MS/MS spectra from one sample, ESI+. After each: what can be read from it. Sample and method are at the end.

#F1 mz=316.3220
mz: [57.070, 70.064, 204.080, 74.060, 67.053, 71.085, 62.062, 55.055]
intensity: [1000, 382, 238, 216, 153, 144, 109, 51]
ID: The ion is C19H42NO2+. Observed at 140 s.
Assigned peaks: 55.055 C4H7+; 57.070 C4H9+; 67.053 C5H7+; 71.085 C5H11+

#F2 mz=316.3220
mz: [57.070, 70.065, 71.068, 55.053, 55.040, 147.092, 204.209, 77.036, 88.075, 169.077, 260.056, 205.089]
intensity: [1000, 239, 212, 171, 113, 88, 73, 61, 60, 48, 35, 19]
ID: The ion is C19H42NO2+. Observed at 133 s.
Assigned peaks: 55.053 C4H7+; 57.070 C4H9+

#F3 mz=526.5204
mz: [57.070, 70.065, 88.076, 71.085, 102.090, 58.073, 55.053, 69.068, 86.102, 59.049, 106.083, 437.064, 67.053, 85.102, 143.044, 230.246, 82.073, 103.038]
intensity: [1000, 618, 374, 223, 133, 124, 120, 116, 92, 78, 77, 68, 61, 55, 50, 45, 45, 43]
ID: The ion is C33H68NO3+. Observed at 145 s.
Assigned peaks: 55.053 C4H7+; 57.070 C4H9+; 59.049 C3H7O+; 67.053 C5H7+; 69.068 C5H9+; 71.085 C5H11+; 85.102 C6H13+; 103.038 C4H7O3+; 230.246 C14H32NO+

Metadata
Sample origin: Antarctic bacteria
Instrument: Agilent QTOF
Medium: YES
Treatment: lipopolysaccharide (LPS)
Data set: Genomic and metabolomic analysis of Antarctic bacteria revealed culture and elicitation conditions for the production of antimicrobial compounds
